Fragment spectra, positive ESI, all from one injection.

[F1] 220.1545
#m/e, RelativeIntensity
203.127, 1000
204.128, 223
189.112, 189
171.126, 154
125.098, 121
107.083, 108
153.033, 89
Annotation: C10H22NO4+; most likely C10H18O4 as [M+NH4]+. No structure assigned. Confidence 0.93. RT 235 s.
Ranked candidates for C10H18O4 [M+NH4]+: Sebacic acid, O=C(O)CCCCCCCCC(=O)O (0.16); (3,5,6-trimethyl-1,4-dioxan-2-yl)methyl acetate, CC(=O)OCC1OC(C)C(C)OC1C (0.07); other (0.77)
Assigned peaks: m/z 189.112 C9H17O4+; m/z 203.127 C10H19O4+

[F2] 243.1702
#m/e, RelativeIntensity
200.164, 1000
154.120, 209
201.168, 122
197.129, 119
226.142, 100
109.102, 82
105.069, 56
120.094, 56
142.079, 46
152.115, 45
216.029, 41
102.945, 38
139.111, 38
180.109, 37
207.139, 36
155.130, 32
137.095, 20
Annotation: C12H23N2O3+; most likely C12H22N2O3 as [M+H]+. No structure assigned. Confidence 0.91. RT 214 s.
Assigned peaks: m/z 105.069 C8H9+; m/z 109.102 C8H13+; m/z 197.129 C10H17N2O2+; m/z 200.164 C11H22NO2+; m/z 226.142 C12H20NO3+

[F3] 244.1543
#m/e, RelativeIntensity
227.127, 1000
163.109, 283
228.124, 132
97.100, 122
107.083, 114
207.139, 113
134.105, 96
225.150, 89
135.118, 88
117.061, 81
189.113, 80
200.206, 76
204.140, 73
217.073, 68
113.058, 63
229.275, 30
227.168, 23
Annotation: Ion formula C12H22NO4+; adduct and structure open. Confidence 0.90. RT 222 s.
Assigned peaks: m/z 97.100 C7H13+; m/z 189.113 C9H17O4+; m/z 227.127 C12H19O4+; m/z 228.124 C11H18NO4+

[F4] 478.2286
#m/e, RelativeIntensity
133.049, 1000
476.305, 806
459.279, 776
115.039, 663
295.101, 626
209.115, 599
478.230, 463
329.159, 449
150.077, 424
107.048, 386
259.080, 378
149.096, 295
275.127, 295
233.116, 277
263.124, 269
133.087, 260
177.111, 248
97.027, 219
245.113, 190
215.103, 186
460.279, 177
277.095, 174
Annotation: Ion formula C21H36NO11+; adduct and structure open. Class: Fatty Acyls. Confidence 0.92. RT 154 s.
Assigned peaks: m/z 97.027 C5H5O2+; m/z 107.048 C7H7O+; m/z 115.039 C5H7O3+; m/z 133.049 C5H9O4+; m/z 149.096 C10H13O+; m/z 150.077 C5H12NO4+; m/z 177.111 C8H17O4+; m/z 233.116 C14H17O3+; m/z 259.080 C11H15O7+; m/z 295.101 C11H19O9+; m/z 329.159 C16H25O7+; m/z 478.230 C21H36NO11+ precursor

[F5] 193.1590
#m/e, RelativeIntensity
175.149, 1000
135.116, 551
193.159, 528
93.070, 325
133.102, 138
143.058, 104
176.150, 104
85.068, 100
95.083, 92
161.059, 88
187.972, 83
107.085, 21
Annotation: C13H21O+; most likely C13H20O as [M+H]+. No structure assigned. Confidence 0.77. RT 234 s.
Assigned peaks: m/z 93.070 C7H9+; m/z 133.102 C10H13+; m/z 135.116 C10H15+; m/z 175.149 C13H19+; m/z 193.159 C13H21O+ precursor

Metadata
Organism: Homo sapiens
Mass spectrometer: maXis
Preparation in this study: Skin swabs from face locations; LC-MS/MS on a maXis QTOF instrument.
Material: facial skin swab
Time: end of washout, week 4
Treatment: no cleanser (washout, water only)
Study: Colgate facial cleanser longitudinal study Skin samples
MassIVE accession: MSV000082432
